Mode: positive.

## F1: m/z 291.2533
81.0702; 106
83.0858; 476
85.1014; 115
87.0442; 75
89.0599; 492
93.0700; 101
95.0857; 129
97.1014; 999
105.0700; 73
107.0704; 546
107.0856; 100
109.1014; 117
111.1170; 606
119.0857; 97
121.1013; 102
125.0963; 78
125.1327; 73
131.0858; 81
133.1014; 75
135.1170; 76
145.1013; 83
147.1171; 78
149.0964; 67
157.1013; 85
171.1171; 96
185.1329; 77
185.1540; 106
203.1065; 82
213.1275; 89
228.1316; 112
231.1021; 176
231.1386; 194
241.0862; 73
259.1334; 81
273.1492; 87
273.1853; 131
C16H35O4+; most likely C16H34O4 as [M+H]+. No structure assigned. Confidence 0.97. Observed at 9.2 min.
Peaks:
81.0702 C6H9+
83.0858 C6H11+
85.1014 C6H13+
87.0442 C4H7O2+
93.0700 C7H9+ loss of C9H26O4
95.0857 C7H11+ loss of C9H24O4
97.1014 C7H13+ loss of C9H22O4
105.0700 C8H9+ loss of C8H26O4
107.0704 C4H11O3+ loss of C12H24O
107.0856 C8H11+ loss of C8H24O4
109.1014 C8H13+ loss of C8H22O4
111.1170 C8H15+ loss of C8H20O4
119.0857 C9H11+ loss of C7H24O4
121.1013 C9H13+ loss of C7H22O4
125.0963 C8H13O+ loss of C8H22O3
125.1327 C9H17+ loss of C7H18O4
135.1170 C10H15+ loss of C6H20O4
147.1171 C11H15+ loss of C5H20O4

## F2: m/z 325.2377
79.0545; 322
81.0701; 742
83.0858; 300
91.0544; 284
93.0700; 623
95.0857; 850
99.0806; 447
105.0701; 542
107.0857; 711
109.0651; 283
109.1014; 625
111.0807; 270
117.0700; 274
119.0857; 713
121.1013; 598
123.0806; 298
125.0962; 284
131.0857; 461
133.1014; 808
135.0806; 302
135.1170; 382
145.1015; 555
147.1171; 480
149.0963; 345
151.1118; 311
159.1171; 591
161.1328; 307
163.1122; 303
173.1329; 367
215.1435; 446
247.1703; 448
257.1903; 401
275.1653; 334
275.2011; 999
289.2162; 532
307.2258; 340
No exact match. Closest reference: FA 18:2;O3 ([M+H-H2O]+ 311.2217), shifted by +14.0157 (+CH2). 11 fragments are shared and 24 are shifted. Ion formula C19H33O4+. Most simply one more CH2 (methylated form or homolog), position undetermined. The link is tentative. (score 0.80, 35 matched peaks). Observed at 9.2 min.
Peaks:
79.0545 C6H7+
81.0701 C6H9+
83.0858 C6H11+
91.0544 C7H7+
93.0700 C7H9+
95.0857 C7H11+
105.0701 C8H9+
107.0857 C8H11+
109.0651 C7H9O+
109.1014 C8H13+
111.0807 C7H11O+
117.0700 C9H9+
119.0857 C9H11+
121.1013 C9H13+
123.0806 C8H11O+
125.0962 C8H13O+
131.0857 C10H11+ loss of C9H22O4
135.0806 C9H11O+ loss of C10H22O3
135.1170 C10H15+ loss of C9H18O4
145.1015 C11H13+ loss of C8H20O4
147.1171 C11H15+ loss of C8H18O4
149.0963 C10H13O+ loss of C9H20O3
151.1118 C10H15O+ loss of C9H18O3
159.1171 C12H15+ loss of C7H18O4
161.1328 C12H17+ loss of C7H16O4
163.1122 C11H15O+ loss of C8H18O3
173.1329 C13H17+ loss of C6H16O4
257.1903 C18H25O+ loss of CH8O3
275.2011 C18H27O2+ loss of CH6O2
289.2162 C19H29O2+ loss of 2 H2O

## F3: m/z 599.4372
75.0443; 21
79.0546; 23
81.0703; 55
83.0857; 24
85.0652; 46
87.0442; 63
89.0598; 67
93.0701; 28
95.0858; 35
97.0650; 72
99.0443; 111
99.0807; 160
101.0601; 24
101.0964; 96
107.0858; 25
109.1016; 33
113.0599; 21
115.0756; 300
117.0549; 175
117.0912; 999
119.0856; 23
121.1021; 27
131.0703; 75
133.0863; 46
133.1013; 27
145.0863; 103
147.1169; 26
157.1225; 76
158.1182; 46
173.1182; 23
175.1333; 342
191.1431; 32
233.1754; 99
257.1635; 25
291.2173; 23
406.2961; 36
[M+H]+ of C30H62O11: PPG (10), CC(O)COC(C)COC(C)COC(C)COC(C)COC(C)COC(C)COC(C)COC(C)COC(C)CO, or an isomer much like it. Likely class: Organooxygen compounds. Confidence 0.93. Observed at 9.2 min.
Peaks:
81.0703 C6H9+
85.0652 C5H9O+
87.0442 C4H7O2+
89.0598 C4H9O2+
97.0650 C6H9O+
99.0443 C5H7O2+
99.0807 C6H11O+
101.0964 C6H13O+
115.0756 C6H11O2+
117.0549 C5H9O3+
117.0912 C6H13O2+
131.0703 C6H11O3+
145.0863 C7H13O3+
157.1225 C9H17O2+
175.1333 C9H19O3+
233.1754 C12H25O4+
Ranked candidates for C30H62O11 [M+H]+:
PPG (10), CC(O)COC(C)COC(C)COC(C)COC(C)COC(C)COC(C)COC(C)COC(C)COC(C)CO: 0.49
CC(O)COC(C)COC(C)COC(C)COC(C)COCC(C)OCC(C)OCC(C)OCC(C)OCC(C)O: 0.09
none of these: 0.42

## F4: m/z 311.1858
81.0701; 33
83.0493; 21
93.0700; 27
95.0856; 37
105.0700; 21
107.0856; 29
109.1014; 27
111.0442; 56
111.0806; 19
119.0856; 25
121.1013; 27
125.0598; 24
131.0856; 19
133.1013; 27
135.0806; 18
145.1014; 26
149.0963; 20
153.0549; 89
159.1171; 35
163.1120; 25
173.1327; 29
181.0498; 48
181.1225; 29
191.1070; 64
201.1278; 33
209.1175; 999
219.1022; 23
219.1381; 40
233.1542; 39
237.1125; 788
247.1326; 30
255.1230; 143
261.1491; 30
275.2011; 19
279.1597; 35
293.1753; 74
Ion formula probably C17H27O5+. Confidence 0.83. Observed at 9.2 min.
Peaks:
111.0442 C6H7O2+
153.0549 C8H9O3+ loss of C9H18O2
181.0498 C9H9O4+ loss of C8H18O
191.1070 C12H15O2+ loss of C5H12O3
209.1175 C12H17O3+ loss of C5H10O2
237.1125 C13H17O4+ loss of C4H10O
255.1230 C13H19O5+ loss of C4H8
293.1753 C17H25O4+ loss of H2O

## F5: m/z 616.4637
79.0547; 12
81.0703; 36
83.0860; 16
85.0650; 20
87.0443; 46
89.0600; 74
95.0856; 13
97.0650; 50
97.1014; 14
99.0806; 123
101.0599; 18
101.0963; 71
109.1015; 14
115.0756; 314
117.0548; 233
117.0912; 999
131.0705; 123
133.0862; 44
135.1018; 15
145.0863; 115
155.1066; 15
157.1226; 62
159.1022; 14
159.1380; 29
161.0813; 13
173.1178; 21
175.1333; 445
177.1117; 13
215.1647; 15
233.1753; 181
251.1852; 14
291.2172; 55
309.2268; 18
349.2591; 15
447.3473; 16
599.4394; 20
[M+NH4]+ of C30H62O11: PPG (10), CC(O)COC(C)COC(C)COC(C)COC(C)COC(C)COC(C)COC(C)COC(C)COC(C)CO, or an isomer much like it. Likely class: Organooxygen compounds. Confidence 0.92. Observed at 9.3 min.
Peaks:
87.0443 C4H7O2+
89.0600 C4H9O2+
97.0650 C6H9O+
99.0806 C6H11O+
101.0963 C6H13O+
115.0756 C6H11O2+
117.0548 C5H9O3+
117.0912 C6H13O2+
131.0705 C6H11O3+
145.0863 C7H13O3+
157.1226 C9H17O2+
175.1333 C9H19O3+
233.1753 C12H25O4+
291.2172 C15H31O5+
Ranked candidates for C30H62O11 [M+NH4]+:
PPG (10), CC(O)COC(C)COC(C)COC(C)COC(C)COC(C)COC(C)COC(C)COC(C)COC(C)CO: 0.47
CC(O)COC(C)COC(C)COC(C)COC(C)COCC(C)OCC(C)OCC(C)OCC(C)OCC(C)O: 0.10
none of these: 0.43

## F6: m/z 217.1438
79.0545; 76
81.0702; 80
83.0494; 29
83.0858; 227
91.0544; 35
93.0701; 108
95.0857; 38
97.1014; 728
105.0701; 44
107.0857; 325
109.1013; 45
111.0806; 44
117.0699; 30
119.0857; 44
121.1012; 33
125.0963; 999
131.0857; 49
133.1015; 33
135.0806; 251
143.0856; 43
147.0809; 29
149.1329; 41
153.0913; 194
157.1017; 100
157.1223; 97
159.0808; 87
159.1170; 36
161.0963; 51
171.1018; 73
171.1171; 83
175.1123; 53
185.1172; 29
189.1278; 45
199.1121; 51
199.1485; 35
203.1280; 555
C11H21O4+; most likely C11H20O4 as [M+H]+. No structure assigned. Likely class: Fatty Acyls. Confidence 0.98. Observed at 9.3 min.
Peaks:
79.0545 C6H7+ loss of C5H14O4
81.0702 C6H9+ loss of C5H12O4
83.0858 C6H11+ loss of C5H10O4
93.0701 C7H9+ loss of C4H12O4
97.1014 C7H13+ loss of C4H8O4
105.0701 C8H9+ loss of C3H12O4
107.0857 C8H11+ loss of C3H10O4
109.1013 C8H13+ loss of C3H8O4
111.0806 C7H11O+ loss of C4H10O3
119.0857 C9H11+ loss of C2H10O4
125.0963 C8H13O+ loss of C3H8O3
131.0857 C10H11+ loss of CH10O4
135.0806 C9H11O+ loss of C2H10O3
153.0913 C9H13O2+ loss of C2H8O2
157.1223 C9H17O2+ loss of C2H4O2
171.1018 C9H15O3+ loss of C2H6O
203.1280 C10H19O4+ loss of CH2
Ranked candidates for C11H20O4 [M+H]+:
Dimethyl azelate, COC(=O)CCCCCCCC(=O)OC: 0.57
10-Methoxy-10-oxodecanoic acid, COC(=O)CCCCCCCCC(=O)O: 0.04
none of these: 0.39

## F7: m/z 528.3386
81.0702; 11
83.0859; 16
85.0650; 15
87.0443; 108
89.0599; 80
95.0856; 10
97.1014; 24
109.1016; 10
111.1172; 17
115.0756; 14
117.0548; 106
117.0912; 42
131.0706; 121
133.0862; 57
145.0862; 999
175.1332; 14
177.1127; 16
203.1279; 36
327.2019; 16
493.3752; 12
C24H50NO11+; most likely C24H46O11 as [M+NH4]+. No structure assigned. Confidence 0.95. Observed at 9.3 min.
Peaks:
87.0443 C4H7O2+
89.0599 C4H9O2+
117.0548 C5H9O3+
117.0912 C6H13O2+
131.0706 C6H11O3+
145.0862 C7H13O3+
Ranked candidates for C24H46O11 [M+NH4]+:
C=CCOCCOCCOCCOCCOCCOCCOCCOCCOCCC(=O)OCC: 0.13
CCOC(=O)CCOCCOCCOCCOCCOCCOCCOCCOC1CCCCO1: 0.12
none of these: 0.75

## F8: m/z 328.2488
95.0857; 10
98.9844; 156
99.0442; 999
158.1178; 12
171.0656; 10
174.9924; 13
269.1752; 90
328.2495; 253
The ion is C18H34NO4+. Confidence 0.94. Observed at 9.3 min.
Peaks:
99.0442 C5H7O2+
269.1752 C15H25O4+ loss of C3H9N
328.2495 C18H34NO4+ precursor
Ranked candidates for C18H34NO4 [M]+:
C=CCCCCCCCC(=O)OC(CC[N+](C)(C)C)CC(=O)O (in silico): 0.10
none of these: 0.90

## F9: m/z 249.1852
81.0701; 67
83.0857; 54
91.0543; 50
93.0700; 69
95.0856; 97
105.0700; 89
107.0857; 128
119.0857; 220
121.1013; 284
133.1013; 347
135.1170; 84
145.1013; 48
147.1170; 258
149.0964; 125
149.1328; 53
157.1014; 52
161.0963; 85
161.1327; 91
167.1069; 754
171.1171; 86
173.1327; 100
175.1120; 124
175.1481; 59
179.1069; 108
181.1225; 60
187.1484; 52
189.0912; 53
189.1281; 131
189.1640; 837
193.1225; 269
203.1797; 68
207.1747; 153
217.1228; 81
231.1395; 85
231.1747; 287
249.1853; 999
C16H25O2+; most likely C16H24O2 as [M+H]+. No structure assigned. Confidence 0.89. Observed at 9.3 min.
Peaks:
81.0701 C6H9+ loss of C10H16O2
83.0857 C6H11+ loss of C10H14O2
91.0543 C7H7+ loss of C9H18O2
93.0700 C7H9+ loss of C9H16O2
95.0856 C7H11+ loss of C9H14O2
105.0700 C8H9+ loss of C8H16O2
107.0857 C8H11+ loss of C8H14O2
119.0857 C9H11+ loss of C7H14O2
121.1013 C9H13+ loss of C7H12O2
135.1170 C10H15+ loss of C6H10O2
145.1013 C11H13+ loss of C5H12O2
147.1170 C11H15+ loss of C5H10O2
149.0964 C10H13O+ loss of C6H12O
149.1328 C11H17+ loss of C5H8O2
161.0963 C11H13O+ loss of C5H12O
161.1327 C12H17+ loss of C4H8O2
167.1069 C10H15O2+ loss of C6H10
171.1171 C13H15+ loss of C3H10O2
173.1327 C13H17+ loss of C3H8O2
175.1120 C12H15O+ loss of C4H10O
175.1481 C13H19+ loss of C3H6O2
179.1069 C11H15O2+ loss of C5H10
181.1225 C11H17O2+ loss of C5H8
187.1484 C14H19+ loss of C2H6O2
189.1281 C13H17O+ loss of C3H8O
189.1640 C14H21+ loss of C2H4O2
193.1225 C12H17O2+ loss of C4H8
203.1797 C15H23+ loss of CH2O2
207.1747 C14H23O+ loss of C2H2O
231.1747 C16H23O+ loss of H2O
249.1853 C16H25O2+ precursor

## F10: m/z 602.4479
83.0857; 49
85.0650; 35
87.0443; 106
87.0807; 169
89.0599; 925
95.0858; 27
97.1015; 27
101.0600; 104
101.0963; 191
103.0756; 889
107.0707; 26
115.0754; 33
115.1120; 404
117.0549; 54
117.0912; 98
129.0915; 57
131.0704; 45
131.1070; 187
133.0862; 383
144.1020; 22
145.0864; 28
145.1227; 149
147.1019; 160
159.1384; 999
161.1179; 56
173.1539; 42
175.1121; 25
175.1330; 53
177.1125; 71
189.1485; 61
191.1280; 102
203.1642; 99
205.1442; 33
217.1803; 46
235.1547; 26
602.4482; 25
C29H64NO11+; most likely C29H60O11 as [M+NH4]+. No structure assigned. Likely class: Organooxygen compounds. Confidence 0.93. Observed at 9.3 min.
Peaks:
83.0857 C6H11+
87.0443 C4H7O2+
87.0807 C5H11O+
89.0599 C4H9O2+
101.0600 C5H9O2+
101.0963 C6H13O+
103.0756 C5H11O2+
115.1120 C7H15O+
117.0549 C5H9O3+
117.0912 C6H13O2+
129.0915 C7H13O2+
131.0704 C6H11O3+
131.1070 C7H15O2+
145.1227 C8H17O2+
147.1019 C7H15O3+
159.1384 C9H19O2+
161.1179 C8H17O3+
173.1539 C10H21O2+
175.1330 C9H19O3+
177.1125 C8H17O4+
189.1485 C10H21O3+
191.1280 C9H19O4+
203.1642 C11H23O3+
217.1803 C12H25O3+
602.4482 C29H64NO11+ precursor

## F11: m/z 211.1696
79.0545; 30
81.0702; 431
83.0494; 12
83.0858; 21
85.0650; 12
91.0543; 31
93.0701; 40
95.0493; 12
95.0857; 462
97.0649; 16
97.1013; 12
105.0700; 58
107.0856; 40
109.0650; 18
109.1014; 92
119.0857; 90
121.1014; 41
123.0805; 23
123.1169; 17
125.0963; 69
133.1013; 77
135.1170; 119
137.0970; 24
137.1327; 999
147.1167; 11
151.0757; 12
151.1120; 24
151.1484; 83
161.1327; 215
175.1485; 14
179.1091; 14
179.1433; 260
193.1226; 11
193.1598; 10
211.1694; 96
The ion is C13H23O2+. Confidence 0.99. Observed at 9.3 min.
Peaks:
81.0702 C6H9+ loss of C7H14O2
95.0857 C7H11+ loss of C6H12O2
105.0700 C8H9+ loss of C5H14O2
109.1014 C8H13+ loss of C5H10O2
121.1014 C9H13+ loss of C4H10O2
125.0963 C8H13O+ loss of C5H10O
135.1170 C10H15+ loss of C3H8O2
137.1327 C10H17+ loss of C3H6O2
151.1484 C11H19+ loss of C2H4O2
161.1327 C12H17+ loss of CH6O2
179.1433 C12H19O+ loss of CH4O
211.1694 C13H23O2+ precursor

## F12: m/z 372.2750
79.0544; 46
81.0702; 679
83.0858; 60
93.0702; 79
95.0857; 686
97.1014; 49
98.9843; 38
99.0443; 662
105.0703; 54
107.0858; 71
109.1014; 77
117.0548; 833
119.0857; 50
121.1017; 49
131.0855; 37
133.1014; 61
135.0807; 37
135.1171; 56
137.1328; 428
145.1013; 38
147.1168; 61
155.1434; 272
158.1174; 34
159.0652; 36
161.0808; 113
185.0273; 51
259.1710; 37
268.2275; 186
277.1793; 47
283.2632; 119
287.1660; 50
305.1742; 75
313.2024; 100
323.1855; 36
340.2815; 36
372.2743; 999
The ion is C20H38NO5+. Confidence 0.99. Observed at 9.4 min.
Peaks:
79.0544 C6H7+
81.0702 C6H9+
83.0858 C6H11+
93.0702 C7H9+
95.0857 C7H11+
97.1014 C7H13+
99.0443 C5H7O2+
105.0703 C8H9+
107.0858 C8H11+
109.1014 C8H13+
117.0548 C5H9O3+
119.0857 C9H11+
121.1017 C9H13+
131.0855 C10H11+
135.0807 C9H11O+
135.1171 C10H15+
137.1328 C10H17+
145.1013 C11H13+
147.1168 C11H15+
155.1434 C10H19O+
158.1174 C8H16NO2+
159.0652 C7H11O4+
161.0808 C7H13O4+
268.2275 C16H30NO2+ loss of C4H8O3
283.2632 C18H35O2+ loss of C2H3NO3
313.2024 C17H29O5+ loss of C3H9N
372.2743 C20H38NO5+ precursor

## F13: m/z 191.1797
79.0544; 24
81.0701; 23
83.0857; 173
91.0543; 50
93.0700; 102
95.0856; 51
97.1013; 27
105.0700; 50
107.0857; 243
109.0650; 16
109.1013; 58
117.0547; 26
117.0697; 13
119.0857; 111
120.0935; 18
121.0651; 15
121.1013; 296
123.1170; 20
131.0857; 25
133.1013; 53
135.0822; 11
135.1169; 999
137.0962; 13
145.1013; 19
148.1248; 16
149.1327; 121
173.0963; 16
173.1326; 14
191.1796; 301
The ion is C14H23+. Confidence 1.00. Observed at 9.4 min.
Peaks:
83.0857 C6H11+ loss of C8H12
91.0543 C7H7+ loss of C7H16
93.0700 C7H9+ loss of C7H14
95.0856 C7H11+ loss of C7H12
105.0700 C8H9+ loss of C6H14
107.0857 C8H11+ loss of C6H12
109.1013 C8H13+ loss of C6H10
119.0857 C9H11+ loss of C5H12
121.1013 C9H13+ loss of C5H10
135.1169 C10H15+ loss of C4H8
149.1327 C11H17+ loss of C3H6
191.1796 C14H23+ precursor

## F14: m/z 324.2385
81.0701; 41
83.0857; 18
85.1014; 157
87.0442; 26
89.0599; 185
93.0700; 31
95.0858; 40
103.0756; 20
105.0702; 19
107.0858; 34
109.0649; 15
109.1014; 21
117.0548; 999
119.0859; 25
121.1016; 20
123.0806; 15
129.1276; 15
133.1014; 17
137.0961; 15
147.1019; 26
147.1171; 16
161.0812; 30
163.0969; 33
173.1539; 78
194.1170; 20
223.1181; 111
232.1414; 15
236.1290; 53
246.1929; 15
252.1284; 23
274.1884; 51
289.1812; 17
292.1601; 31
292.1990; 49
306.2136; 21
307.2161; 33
C15H34NO6+; most likely C15H30O6 as [M+NH4]+. No structure assigned. Confidence 0.97. Observed at 9.4 min.
Peaks:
81.0701 C6H9+
85.1014 C6H13+
89.0599 C4H9O2+
117.0548 C5H9O3+
173.1539 C10H21O2+ loss of C5H13NO4
223.1181 C9H19O6+ loss of C6H15N
Ranked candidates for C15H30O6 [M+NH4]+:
methyl 2-[2-[2-(2-hexoxyethoxy)ethoxy]ethoxy]acetate, CCCCCCOCCOCCOCCOCC(=O)OC (in silico): 0.22
none of these: 0.78

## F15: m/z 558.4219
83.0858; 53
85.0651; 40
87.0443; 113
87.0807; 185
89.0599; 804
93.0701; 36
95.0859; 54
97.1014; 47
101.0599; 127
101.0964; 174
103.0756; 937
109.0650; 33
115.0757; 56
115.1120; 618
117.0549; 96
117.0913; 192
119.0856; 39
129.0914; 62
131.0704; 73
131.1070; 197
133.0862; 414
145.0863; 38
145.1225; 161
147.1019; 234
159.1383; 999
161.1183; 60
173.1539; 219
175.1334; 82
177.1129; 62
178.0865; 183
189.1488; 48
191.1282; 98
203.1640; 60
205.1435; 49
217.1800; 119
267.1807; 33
C27H60NO10+; most likely C27H56O10 as [M+NH4]+. No structure assigned. Likely class: Organooxygen compounds. Confidence 0.93. Observed at 9.4 min.
Peaks:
83.0858 C6H11+
85.0651 C5H9O+
87.0443 C4H7O2+
87.0807 C5H11O+
89.0599 C4H9O2+
95.0859 C7H11+
97.1014 C7H13+
101.0599 C5H9O2+
101.0964 C6H13O+
103.0756 C5H11O2+
115.0757 C6H11O2+
115.1120 C7H15O+
117.0549 C5H9O3+
117.0913 C6H13O2+
129.0914 C7H13O2+
131.0704 C6H11O3+
131.1070 C7H15O2+
145.1225 C8H17O2+
147.1019 C7H15O3+
159.1383 C9H19O2+
161.1183 C8H17O3+
173.1539 C10H21O2+
175.1334 C9H19O3+
177.1129 C8H17O4+
178.0865 C10H12NO2+
189.1488 C10H21O3+
191.1282 C9H19O4+
203.1640 C11H23O3+
205.1435 C10H21O4+
217.1800 C12H25O3+
Ranked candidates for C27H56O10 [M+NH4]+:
CCCCCOCCOCCOCCOCCOCCOCCOCCOCCOCCOCCCC: 0.11
none of these: 0.89

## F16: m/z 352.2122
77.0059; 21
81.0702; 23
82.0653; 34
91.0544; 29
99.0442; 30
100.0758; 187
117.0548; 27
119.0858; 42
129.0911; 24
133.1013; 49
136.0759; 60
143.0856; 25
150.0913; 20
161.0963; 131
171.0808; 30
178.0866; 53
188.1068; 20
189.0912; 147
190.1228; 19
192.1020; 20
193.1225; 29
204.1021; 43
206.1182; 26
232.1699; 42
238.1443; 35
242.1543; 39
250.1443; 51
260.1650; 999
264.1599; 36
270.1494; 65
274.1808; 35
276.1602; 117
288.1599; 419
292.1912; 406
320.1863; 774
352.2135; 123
The ion is C19H30NO5+. Confidence 1.00. Observed at 9.4 min.
Peaks:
100.0758 C5H10NO+
119.0858 C9H11+
136.0759 C8H10NO+
161.0963 C11H13O+ loss of C8H17NO4
178.0866 C10H12NO2+ loss of C9H18O3
189.0912 C12H13O2+ loss of C7H17NO3
204.1021 C12H14NO2+ loss of C7H16O3
232.1699 C15H22NO+ loss of C4H8O4
250.1443 C14H20NO3+ loss of C5H10O2
260.1650 C16H22NO2+ loss of C3H8O3
270.1494 C17H20NO2+ loss of C2H10O3
276.1602 C16H22NO3+ loss of C3H8O2
288.1599 C17H22NO3+ loss of C2H8O2
292.1912 C17H26NO3+ loss of C2H4O2
320.1863 C18H26NO4+ loss of CH4O
352.2135 C19H30NO5+ precursor

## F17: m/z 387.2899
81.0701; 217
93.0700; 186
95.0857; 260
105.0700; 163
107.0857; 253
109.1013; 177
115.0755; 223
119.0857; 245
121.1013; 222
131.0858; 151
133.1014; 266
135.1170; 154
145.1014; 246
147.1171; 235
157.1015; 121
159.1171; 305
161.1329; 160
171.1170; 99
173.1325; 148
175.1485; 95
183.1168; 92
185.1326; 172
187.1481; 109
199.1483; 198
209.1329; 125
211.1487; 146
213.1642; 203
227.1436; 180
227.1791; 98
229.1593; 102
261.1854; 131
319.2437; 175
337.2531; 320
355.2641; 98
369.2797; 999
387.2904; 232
The ion is C25H39O3+. Likely class: Steroids and steroid derivatives. Confidence 1.00. Observed at 9.4 min.
Peaks:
81.0701 C6H9+
93.0700 C7H9+
95.0857 C7H11+
105.0700 C8H9+
107.0857 C8H11+
109.1013 C8H13+
115.0755 C6H11O2+
119.0857 C9H11+
121.1013 C9H13+
131.0858 C10H11+
135.1170 C10H15+
145.1014 C11H13+
147.1171 C11H15+
157.1015 C12H13+
159.1171 C12H15+
161.1329 C12H17+
171.1170 C13H15+
173.1325 C13H17+
175.1485 C13H19+
183.1168 C14H15+
185.1326 C14H17+
187.1481 C14H19+
199.1483 C15H19+ loss of C10H20O3
209.1329 C16H17+ loss of C9H22O3
211.1487 C16H19+ loss of C9H20O3
213.1642 C16H21+ loss of C9H18O3
227.1436 C16H19O+ loss of C9H20O2
227.1791 C17H23+ loss of C8H16O3
229.1593 C16H21O+ loss of C9H18O2
261.1854 C17H25O2+ loss of C8H14O
337.2531 C24H33O+ loss of CH6O2
355.2641 C24H35O2+ loss of CH4O
369.2797 C25H37O2+ loss of H2O
387.2904 C25H39O3+ precursor

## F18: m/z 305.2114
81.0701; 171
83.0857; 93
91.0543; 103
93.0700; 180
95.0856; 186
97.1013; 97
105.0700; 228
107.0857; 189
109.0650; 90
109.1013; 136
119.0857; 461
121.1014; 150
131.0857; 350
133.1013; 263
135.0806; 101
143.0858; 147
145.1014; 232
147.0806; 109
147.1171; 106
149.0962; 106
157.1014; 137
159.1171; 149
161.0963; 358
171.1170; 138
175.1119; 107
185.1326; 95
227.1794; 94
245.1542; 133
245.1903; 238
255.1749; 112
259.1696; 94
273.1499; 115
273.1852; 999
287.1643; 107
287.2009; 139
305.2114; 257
The ion is C19H29O3+. Confidence 1.00. Observed at 9.4 min.
Peaks:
81.0701 C6H9+
83.0857 C6H11+
91.0543 C7H7+
93.0700 C7H9+
95.0856 C7H11+
97.1013 C7H13+
105.0700 C8H9+
107.0857 C8H11+ loss of C11H18O3
109.0650 C7H9O+ loss of C12H20O2
109.1013 C8H13+ loss of C11H16O3
119.0857 C9H11+ loss of C10H18O3
121.1014 C9H13+ loss of C10H16O3
131.0857 C10H11+ loss of C9H18O3
135.0806 C9H11O+ loss of C10H18O2
143.0858 C11H11+ loss of C8H18O3
145.1014 C11H13+ loss of C8H16O3
147.0806 C10H11O+ loss of C9H18O2
147.1171 C11H15+ loss of C8H14O3
149.0962 C10H13O+ loss of C9H16O2
157.1014 C12H13+ loss of C7H16O3
159.1171 C12H15+ loss of C7H14O3
161.0963 C11H13O+ loss of C8H16O2
171.1170 C13H15+ loss of C6H14O3
175.1119 C12H15O+ loss of C7H14O2
185.1326 C14H17+ loss of C5H12O3
227.1794 C17H23+ loss of C2H6O3
245.1542 C16H21O2+ loss of C3H8O
245.1903 C17H25O+ loss of C2H4O2
255.1749 C18H23O+ loss of CH6O2
259.1696 C17H23O2+ loss of C2H6O
273.1852 C18H25O2+ loss of CH4O
287.2009 C19H27O2+ loss of H2O
305.2114 C19H29O3+ precursor
Ranked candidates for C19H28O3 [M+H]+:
CCC=CC=C1C(=O)C=CC1CCCCCCCC(=O)OC: 0.12
none of these: 0.88

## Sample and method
Source given for the study: environmental samples
Mass spectrometer: Q Exactive
Material: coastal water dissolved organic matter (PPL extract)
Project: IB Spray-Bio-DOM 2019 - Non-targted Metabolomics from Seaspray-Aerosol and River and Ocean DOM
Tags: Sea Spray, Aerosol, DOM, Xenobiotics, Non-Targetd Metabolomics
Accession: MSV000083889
